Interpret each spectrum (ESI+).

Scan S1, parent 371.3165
m/z = 55.0532 rel = 482 id = C4H7+
m/z = 56.0566 rel = 520
m/z = 57.0726 rel = 1319
m/z = 71.0863 rel = 2119 id = C5H11+
m/z = 71.0992 rel = 799
m/z = 78.0387 rel = 774
m/z = 83.0498 rel = 977 id = C5H7O+
m/z = 86.0972 rel = 723
m/z = 87.0432 rel = 495
m/z = 91.0543 rel = 482
m/z = 92.0618 rel = 647
m/z = 101.0589 rel = 1319 id = C5H9O2+
m/z = 102.0621 rel = 520
m/z = 106.0715 rel = 723
m/z = 111.0450 rel = 3769 id = C6H7O2+
m/z = 111.1170 rel = 507
m/z = 113.1347 rel = 850
m/z = 129.0544 rel = 9999 id = C6H9O3+
m/z = 130.0587 rel = 1104
m/z = 135.0754 rel = 520
m/z = 147.0659 rel = 4733 id = C6H11O4+
m/z = 268.2560 rel = 635
Assignment: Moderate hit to Di(2-ethylhexyl) adipate, CCCCC(CC)COC(=O)CCCCC(=O)OCC(CC)CCCC; C22H42O4 as [M+H]+. The formula is firmer than the structure. Belongs to Lipids and lipid-like molecules > Fatty Acyls. Eluted at 847 s.

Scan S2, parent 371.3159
m/z = 55.0545 rel = 725 id = C4H7+
m/z = 57.0700 rel = 1338 id = C4H9+
m/z = 59.0595 rel = 669
m/z = 71.0852 rel = 5707 id = C5H11+
m/z = 78.0540 rel = 836
m/z = 83.0491 rel = 4145 id = C5H7O+
m/z = 91.0559 rel = 1227
m/z = 97.0699 rel = 911
m/z = 99.0458 rel = 632
m/z = 101.0589 rel = 8197 id = C5H9O2+
m/z = 102.0608 rel = 836
m/z = 107.0877 rel = 836
m/z = 111.0442 rel = 5019 id = C6H7O2+
m/z = 112.0447 rel = 706
m/z = 113.0542 rel = 669
m/z = 113.1307 rel = 929
m/z = 129.0543 rel = 9999 id = C6H9O3+
m/z = 135.1151 rel = 1097
m/z = 147.0663 rel = 7841 id = C6H11O4+
m/z = 149.0418 rel = 632
m/z = 221.1151 rel = 799
m/z = 235.9107 rel = 632
Assignment: Tentative: Di(2-ethylhexyl) adipate (C22H42O4, [M+H]+), O=C(CCCCC(=O)OCC(CC)CCCC)OCC(CC)CCCC, or a close isomer. Belongs to Lipids and lipid-like molecules / Fatty Acyls. Eluted at 847 s.

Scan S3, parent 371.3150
m/z = 57.0696 rel = 3628 id = C4H9+
m/z = 71.0854 rel = 2381 id = C5H11+
m/z = 83.0496 rel = 1146 id = C5H7O+
m/z = 91.0544 rel = 925
m/z = 101.0594 rel = 3427 id = C5H9O2+
m/z = 111.0438 rel = 2815 id = C6H7O2+
m/z = 113.1313 rel = 522
m/z = 129.0545 rel = 9999 id = C6H9O3+
m/z = 147.0650 rel = 5107 id = C6H11O4+
m/z = 148.0680 rel = 1638
m/z = 165.0742 rel = 493
m/z = 257.1360 rel = 553
Assignment: Formula C22H42O4, ion [M+H]+. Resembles Di(2-ethylhexyl) adipate (CCCCC(CC)COC(=O)CCCCC(=O)OCC(CC)CCCC) but not peak for peak; possibly an isomer. Class: Fatty Acyls. Eluted at 860 s.

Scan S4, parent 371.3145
m/z = 57.0692 rel = 3479 id = C4H9+
m/z = 59.0543 rel = 671
m/z = 71.0858 rel = 464 id = C5H11+
m/z = 73.0638 rel = 444
m/z = 83.0489 rel = 1228 id = C5H7O+
m/z = 85.1026 rel = 464
m/z = 91.0538 rel = 609
m/z = 94.0661 rel = 423
m/z = 97.1013 rel = 464
m/z = 101.0597 rel = 2859 id = C5H9O2+
m/z = 107.0849 rel = 423
m/z = 111.0441 rel = 1744 id = C6H7O2+
m/z = 114.1348 rel = 516
m/z = 123.0780 rel = 433
m/z = 129.0544 rel = 9999 id = C6H9O3+
m/z = 147.0650 rel = 2920 id = C6H11O4+
m/z = 148.0654 rel = 506
m/z = 220.9309 rel = 485
Assignment: Formula C22H42O4, ion [M+H]+. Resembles Di(2-ethylhexyl) adipate (CCCCC(CC)COC(=O)CCCCC(=O)OCC(CC)CCCC) but not peak for peak; possibly an isomer. Class: Fatty Acyls. Eluted at 861 s.

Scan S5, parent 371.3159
m/z = 55.0541 rel = 1858 id = C4H7+
m/z = 57.0786 rel = 1926
m/z = 61.0093 rel = 826
m/z = 71.0857 rel = 1605 id = C5H11+
m/z = 83.0486 rel = 1582 id = C5H7O+
m/z = 83.0905 rel = 688
m/z = 89.0584 rel = 895
m/z = 91.0542 rel = 1307
m/z = 93.0682 rel = 895
m/z = 97.1000 rel = 619
m/z = 101.0605 rel = 3418 id = C5H9O2+
m/z = 111.0440 rel = 6445 id = C6H7O2+
m/z = 123.1206 rel = 917
m/z = 129.0553 rel = 9999 id = C6H9O3+
m/z = 133.0668 rel = 1078
m/z = 146.0639 rel = 1078
m/z = 147.0652 rel = 3991 id = C6H11O4+
m/z = 261.1108 rel = 528
m/z = 278.1516 rel = 550
m/z = 310.9141 rel = 734
m/z = 338.1602 rel = 1147
Assignment: [M+H]+ of C22H42O4. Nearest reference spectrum Di(2-ethylhexyl) adipate, CCCCC(CC)COC(=O)CCCCC(=O)OCC(CC)CCCC; the fit is partial, so an isomer is as likely. (Lipids and lipid-like molecules / Fatty Acyls). Eluted at 872 s.

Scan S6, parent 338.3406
m/z = 55.0552 rel = 6669 id = C4H7+
m/z = 57.0696 rel = 9438 id = C4H9+
m/z = 69.0697 rel = 9999 id = C5H9+
m/z = 71.0851 rel = 2766 id = C5H11+
m/z = 81.0701 rel = 4570 id = C6H9+
m/z = 83.0852 rel = 7602 id = C6H11+
m/z = 85.1012 rel = 3210 id = C6H13+
m/z = 95.0852 rel = 4260 id = C7H11+
m/z = 97.1013 rel = 4882 id = C7H13+
m/z = 107.0867 rel = 2337
m/z = 109.1020 rel = 3462 id = C8H13+
m/z = 111.0806 rel = 2337 id = C7H11O+
m/z = 111.1171 rel = 4289 id = C8H15+
m/z = 114.0914 rel = 2944 id = C6H12NO+
m/z = 121.1000 rel = 3239 id = C9H13+
m/z = 123.1174 rel = 2824 id = C9H15+
m/z = 125.1340 rel = 2810
m/z = 128.1068 rel = 3298 id = C7H14NO+
m/z = 135.1154 rel = 2885
m/z = 149.1325 rel = 2367 id = C11H17+
m/z = 321.3155 rel = 5117 id = C22H41O+ (NH3 lost)
m/z = 338.3415 rel = 6777 id = C22H44NO+ precursor
Assignment: [M+H]+ of FA 22:1 amide, C22H43NO. Estimated probability 0.92. Eluted at 873 s.

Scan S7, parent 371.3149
m/z = 57.0709 rel = 1307 id = C4H9+
m/z = 59.0595 rel = 646
m/z = 69.0719 rel = 747
m/z = 71.0859 rel = 1623 id = C5H11+
m/z = 81.0690 rel = 575
m/z = 83.0485 rel = 1566 id = C5H7O+
m/z = 92.0581 rel = 589
m/z = 95.0861 rel = 474
m/z = 101.0584 rel = 4052 id = C5H9O2+
m/z = 109.0992 rel = 431
m/z = 111.0432 rel = 3217 id = C6H7O2+
m/z = 112.0436 rel = 762
m/z = 129.0546 rel = 9999 id = C6H9O3+
m/z = 130.0592 rel = 646
m/z = 147.0633 rel = 3061
m/z = 147.0805 rel = 532
m/z = 148.0690 rel = 704
m/z = 200.2044 rel = 546
m/z = 215.9404 rel = 532
m/z = 241.1833 rel = 431
Assignment: Formula C22H42O4, ion [M+H]+. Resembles Di(2-ethylhexyl) adipate (CCCCC(CC)COC(=O)CCCCC(=O)OCC(CC)CCCC) but not peak for peak; possibly an isomer. Belongs to Fatty Acyls. Eluted at 873 s.

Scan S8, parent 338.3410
m/z = 55.0541 rel = 5917 id = C4H7+
m/z = 57.0698 rel = 8202 id = C4H9+
m/z = 69.0698 rel = 5512 id = C5H9+
m/z = 71.0860 rel = 4489 id = C5H11+
m/z = 81.0699 rel = 4240 id = C6H9+
m/z = 83.0850 rel = 8022 id = C6H11+
m/z = 95.0859 rel = 2245 id = C7H11+
m/z = 97.1012 rel = 4328 id = C7H13+
m/z = 109.1016 rel = 2145 id = C8H13+
m/z = 111.0806 rel = 3169 id = C7H11O+
m/z = 111.1164 rel = 4221 id = C8H15+
m/z = 114.0916 rel = 2959 id = C6H12NO+
m/z = 121.1006 rel = 2651 id = C9H13+
m/z = 123.1160 rel = 2224 id = C9H15+
m/z = 125.1319 rel = 3266 id = C9H17+
m/z = 128.1079 rel = 2254 id = C7H14NO+
m/z = 142.1214 rel = 2839 id = C8H16NO+
m/z = 163.1483 rel = 2949 id = C12H19+
m/z = 184.1697 rel = 2095 id = C11H22NO+
m/z = 303.3056 rel = 3435 id = C22H39+ (H2O + NH3 lost)
m/z = 321.3150 rel = 3496 id = C22H41O+ (NH3 lost)
m/z = 338.3405 rel = 9999 id = C22H44NO+ precursor
Assignment: C22H44NO+; most likely C22H43NO as [M+H]+. No structure assigned. Class: Fatty Acyls. Estimated probability 0.94. Eluted at 873 s.

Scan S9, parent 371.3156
m/z = 45.0332 rel = 782
m/z = 50.0180 rel = 739
m/z = 55.0529 rel = 1348 id = C4H7+
m/z = 57.0697 rel = 2065 id = C4H9+
m/z = 59.0483 rel = 804
m/z = 71.0857 rel = 3457 id = C5H11+
m/z = 73.0279 rel = 1044
m/z = 83.0502 rel = 1587 id = C5H7O+
m/z = 86.0966 rel = 956
m/z = 91.0538 rel = 739
m/z = 92.0582 rel = 935
m/z = 96.0536 rel = 1218
m/z = 101.0589 rel = 6606 id = C5H9O2+
m/z = 103.0639 rel = 782
m/z = 109.1007 rel = 1174
m/z = 111.0433 rel = 6479 id = C6H7O2+
m/z = 113.1417 rel = 1130
m/z = 129.0533 rel = 9999 id = C6H9O3+
m/z = 130.0589 rel = 826
m/z = 139.0386 rel = 674
m/z = 147.0637 rel = 2956
m/z = 148.0741 rel = 717
Assignment: Tentative: Di(2-ethylhexyl) adipate (C22H42O4, [M+H]+), CCCCC(CC)COC(=O)CCCCC(=O)OCC(CC)CCCC, or a close isomer. Class: Lipids and lipid-like molecules > Fatty Acyls. Eluted at 874 s.

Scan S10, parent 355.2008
m/z = 59.0607 rel = 1606 id = C2H7N2+
m/z = 86.0961 rel = 7685 id = C5H12N+
m/z = 90.9762 rel = 1692
m/z = 91.0540 rel = 9999 id = C7H7+
m/z = 92.0578 rel = 1371
m/z = 100.1084 rel = 1070
m/z = 105.0698 rel = 1049 id = C8H9+
m/z = 112.0775 rel = 921
m/z = 115.0394 rel = 1070 id = C5H7O3+
m/z = 117.0762 rel = 835
m/z = 121.1023 rel = 964 id = C9H13+
m/z = 146.0950 rel = 878
m/z = 160.0725 rel = 771
m/z = 248.1679 rel = 921
m/z = 253.2188 rel = 856
m/z = 253.2592 rel = 835
m/z = 263.1539 rel = 578 id = C18H19N2+ (C3H8O3 lost)
m/z = 309.1010 rel = 728
m/z = 313.2853 rel = 771
m/z = 332.2932 rel = 792
m/z = 336.1401 rel = 728
m/z = 355.2002 rel = 2141 id = C21H27N2O3+ precursor
Assignment: The ion is C21H27N2O3+. Estimated probability 0.91. Eluted at 874 s.

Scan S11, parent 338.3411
m/z = 55.0541 rel = 7665 id = C4H7+
m/z = 57.0699 rel = 8202 id = C4H9+
m/z = 69.0697 rel = 4838 id = C5H9+
m/z = 71.0856 rel = 4416 id = C5H11+
m/z = 81.0698 rel = 4428 id = C6H9+
m/z = 83.0855 rel = 7675 id = C6H11+
m/z = 85.1000 rel = 3547 id = C6H13+
m/z = 95.0855 rel = 4506 id = C7H11+
m/z = 97.1009 rel = 6703 id = C7H13+
m/z = 100.0746 rel = 2678 id = C5H10NO+
m/z = 107.0853 rel = 3112 id = C8H11+
m/z = 109.1004 rel = 3010 id = C8H13+
m/z = 111.0788 rel = 3845
m/z = 111.1180 rel = 2712
m/z = 114.0912 rel = 3913 id = C6H12NO+
m/z = 128.1069 rel = 2849 id = C7H14NO+
m/z = 135.1174 rel = 2827 id = C10H15+
m/z = 149.1314 rel = 3010 id = C11H17+
m/z = 156.1363 rel = 2939
m/z = 303.3050 rel = 3488 id = C22H39+ (H2O + NH3 lost)
m/z = 321.3148 rel = 3879 id = C22H41O+ (NH3 lost)
m/z = 338.3417 rel = 9999 id = C22H44NO+ precursor
Assignment: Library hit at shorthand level: FA 22:1 amide | C22H43NO | [M+H]+. Double-bond position and branching are not determined. Belongs to fatty acid amide. Eluted at 874 s.

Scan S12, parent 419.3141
m/z = 54.0432 rel = 424
m/z = 57.0701 rel = 3161 id = C4H9+
m/z = 59.0601 rel = 694
m/z = 71.0859 rel = 7919 id = C5H11+
m/z = 80.9476 rel = 411
m/z = 85.1015 rel = 3071 id = C6H13+
m/z = 86.1068 rel = 475
m/z = 104.9934 rel = 604
m/z = 113.1320 rel = 1028 id = C8H17+
m/z = 121.0291 rel = 887 id = C7H5O2+
m/z = 127.1474 rel = 1774 id = C9H19+
m/z = 128.1714 rel = 463
m/z = 149.0233 rel = 9999 id = C8H5O3+
m/z = 167.0330 rel = 1003 id = C8H7O4+
m/z = 167.7905 rel = 578
m/z = 168.0433 rel = 463
m/z = 226.9500 rel = 527
m/z = 251.2512 rel = 488
m/z = 275.1646 rel = 604 id = C17H23O3+
m/z = 403.3729 rel = 514
Assignment: Formula C26H42O4 ([M+H]+), rings plus double bonds: 6. No structure assigned. Eluted at 892 s.

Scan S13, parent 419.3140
m/z = 45.0335 rel = 598 id = C2H5O+
m/z = 54.9111 rel = 517
m/z = 57.0708 rel = 4406 id = C4H9+
m/z = 59.0603 rel = 589
m/z = 71.0855 rel = 5546 id = C5H11+
m/z = 81.9366 rel = 426
m/z = 85.1012 rel = 3581 id = C6H13+
m/z = 107.0476 rel = 417
m/z = 127.1482 rel = 3037 id = C9H19+
m/z = 147.1199 rel = 417
m/z = 149.0224 rel = 9999 id = C8H5O3+
m/z = 150.0258 rel = 1006
Assignment: Formula C26H42O4 ([M+H]+), rings plus double bonds: 6. No structure assigned. Eluted at 896 s.

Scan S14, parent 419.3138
m/z = 57.0697 rel = 3982 id = C4H9+
m/z = 71.0858 rel = 3608 id = C5H11+
m/z = 85.1016 rel = 2168 id = C6H13+
m/z = 127.1473 rel = 2196 id = C9H19+
m/z = 149.0222 rel = 9999 id = C8H5O3+
m/z = 164.9193 rel = 515
m/z = 167.0303 rel = 593
Assignment: Formula C26H42O4 ([M+H]+), rings plus double bonds: 6. No structure assigned. Eluted at 908 s.

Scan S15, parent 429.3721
m/z = 57.0494 rel = 948
m/z = 57.0687 rel = 862 id = C4H9+
m/z = 67.0678 rel = 661
m/z = 71.0881 rel = 1466
m/z = 85.1026 rel = 1221
m/z = 103.0213 rel = 1063
m/z = 107.0857 rel = 848 id = C8H11+
m/z = 137.0947 rel = 1365 id = C9H13O+
m/z = 138.1018 rel = 833
m/z = 149.0961 rel = 1178 id = C10H13O+
m/z = 163.0490 rel = 718
m/z = 163.1131 rel = 1695
m/z = 164.1140 rel = 1034
m/z = 165.0902 rel = 9999 id = C10H13O2+
m/z = 165.1316 rel = 991
m/z = 167.0716 rel = 1149
m/z = 174.1029 rel = 747
m/z = 177.0902 rel = 704 id = C11H13O2+
m/z = 186.1041 rel = 747
m/z = 187.1164 rel = 733
m/z = 191.1075 rel = 876 id = C12H15O2+
m/z = 429.3726 rel = 4338 id = C29H49O2+ precursor
Assignment: The ion is C29H49O2+. Estimated probability 0.94. Eluted at 930 s.

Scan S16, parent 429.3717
m/z = 57.0690 rel = 4477 id = C4H9+
m/z = 70.0754 rel = 1297
m/z = 71.0845 rel = 1109 id = C5H11+
m/z = 85.1006 rel = 2427 id = C6H13+
m/z = 90.9763 rel = 2092
m/z = 93.0686 rel = 1088 id = C7H9+
m/z = 111.1164 rel = 1046 id = C8H15+
m/z = 121.0984 rel = 1611
m/z = 133.0959 rel = 1109
m/z = 137.0953 rel = 1046 id = C9H13O+
m/z = 145.0985 rel = 1150
m/z = 149.0959 rel = 1966 id = C10H13O+
m/z = 158.1139 rel = 1004
m/z = 163.1095 rel = 2406
m/z = 164.1210 rel = 1046
m/z = 165.0571 rel = 1318
m/z = 165.0906 rel = 9999 id = C10H13O2+
m/z = 166.0934 rel = 2071
m/z = 177.0910 rel = 2301 id = C11H13O2+
m/z = 191.1052 rel = 2447 id = C12H15O2+
m/z = 226.9502 rel = 2029
m/z = 429.3717 rel = 7655 id = C29H49O2+ precursor
Assignment: The ion is C29H49O2+. Estimated probability 0.97. Eluted at 931 s.

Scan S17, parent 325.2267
m/z = 57.0690 rel = 872 id = C4H9+
m/z = 59.0600 rel = 1521 id = C2H7N2+
m/z = 77.0148 rel = 492
m/z = 77.0431 rel = 806
m/z = 84.0799 rel = 939 id = C5H10N+
m/z = 85.0616 rel = 1186
m/z = 86.0960 rel = 7270 id = C5H12N+
m/z = 86.1095 rel = 1029
m/z = 89.0598 rel = 738
m/z = 91.0548 rel = 9999 id = C7H7+
m/z = 98.9830 rel = 4228
m/z = 104.9912 rel = 738
m/z = 112.0755 rel = 1029 id = C6H10NO+
m/z = 168.9757 rel = 649
m/z = 179.1470 rel = 806
m/z = 205.1747 rel = 1186
m/z = 233.1631 rel = 5009 id = C14H21N2O+ (C7H8 lost)
m/z = 234.1727 rel = 559
m/z = 325.2250 rel = 2773 id = C21H29N2O+ precursor
Assignment: The ion is C21H29N2O+. Class: Carboxylic acids and derivatives. Estimated probability 1.00. Eluted at 954 s.

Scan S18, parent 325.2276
m/z = 56.0494 rel = 613 id = C3H6N+
m/z = 81.0677 rel = 695
m/z = 83.0861 rel = 695
m/z = 84.0813 rel = 1922 id = C5H10N+
m/z = 86.0956 rel = 9999 id = C5H12N+
m/z = 90.9761 rel = 470
m/z = 91.0534 rel = 8627 id = C7H7+ benzyl/tropylium
m/z = 92.0603 rel = 1084
m/z = 98.9815 rel = 532
m/z = 112.0764 rel = 695 id = C6H10NO+
m/z = 127.1130 rel = 1002
m/z = 135.0775 rel = 593
m/z = 149.1328 rel = 552
m/z = 152.0595 rel = 859
m/z = 233.1632 rel = 3659 id = C14H21N2O+ (C7H8 lost)
m/z = 244.1751 rel = 532
m/z = 251.1248 rel = 675
m/z = 263.9660 rel = 716
m/z = 325.2305 rel = 1472 id = C21H29N2O+ precursor
Assignment: [M]+, C21H29N2O, CC[N+](CC)(CC(=O)Nc1c(C)cccc1C)Cc1ccccc1, Denatonium [level 2] A positional isomer or stereoisomer could give the same spectrum. (Organic acids and derivatives > Carboxylic acids and derivatives). Eluted at 957 s.

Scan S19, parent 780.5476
m/z = 81.0699 rel = 1875 id = C6H9+
m/z = 83.0855 rel = 1058 id = C6H11+
m/z = 86.0964 rel = 2812 id = C5H12N+
m/z = 95.0491 rel = 986 id = C6H7O+
m/z = 109.1034 rel = 1034
m/z = 146.9804 rel = 9999 id = C2H5NaO4P+
m/z = 183.8118 rel = 1538
m/z = 184.0734 rel = 5722
m/z = 254.9770 rel = 673
m/z = 308.9525 rel = 1346
m/z = 321.2679 rel = 1009
m/z = 428.8646 rel = 841
m/z = 575.5137 rel = 2331
m/z = 576.5109 rel = 817
m/z = 577.5062 rel = 1081
m/z = 597.4874 rel = 4663
m/z = 598.4951 rel = 986
m/z = 598.5255 rel = 1034 id = C34H74NNaO3P+
m/z = 721.4704 rel = 1178
m/z = 722.4849 rel = 2163 id = C39H72NaO8P+•
m/z = 753.8318 rel = 793
m/z = 780.5491 rel = 3630 id = C42H80NNaO8P+ precursor
Assignment: [M+Na]+ of PC 34:2, C42H80NO8P. Estimated probability 0.93. Eluted at 969 s.

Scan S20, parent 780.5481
m/z = 71.0846 rel = 433 id = C5H11+
m/z = 81.0690 rel = 1300 id = C6H9+
m/z = 86.0964 rel = 3664 id = C5H12N+
m/z = 96.0894 rel = 606
m/z = 107.0879 rel = 507
m/z = 127.1163 rel = 433
m/z = 137.1357 rel = 668
m/z = 139.9499 rel = 743 id = C2NNaO3P+
m/z = 146.9813 rel = 8686 id = C2H5NaO4P+
m/z = 165.1196 rel = 619
m/z = 184.0732 rel = 9999
m/z = 245.2287 rel = 458
m/z = 263.2446 rel = 520
m/z = 465.2401 rel = 693 id = C23H39NaO6P+
m/z = 497.3087 rel = 458
m/z = 575.5005 rel = 1931
m/z = 576.5063 rel = 767
m/z = 597.4888 rel = 2810
m/z = 598.4843 rel = 520
m/z = 657.5357 rel = 446 id = C40H75NaO3P+
m/z = 721.4780 rel = 755 id = C39H71NaO8P+ (C3H9N lost)
m/z = 780.5504 rel = 5087 id = C42H80NNaO8P+ precursor
Assignment: The ion is C42H80NNaO8P+. Class: Glycerophospholipids. Estimated probability 0.99. Eluted at 982 s.

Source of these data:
Source: Nepenthes x ventrata
Mass spectrometer: Bruker Daltonics maXis series
Preparation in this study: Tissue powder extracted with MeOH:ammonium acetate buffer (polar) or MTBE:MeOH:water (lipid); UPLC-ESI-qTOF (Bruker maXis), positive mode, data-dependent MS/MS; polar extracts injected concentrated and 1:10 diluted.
Material: pitcher tissue
Treatment: untreated (no prey)
Method: diluted 1:10 injection, positive mode
Time: 72 h
Extract: non-polar (MTBE)
Dataset: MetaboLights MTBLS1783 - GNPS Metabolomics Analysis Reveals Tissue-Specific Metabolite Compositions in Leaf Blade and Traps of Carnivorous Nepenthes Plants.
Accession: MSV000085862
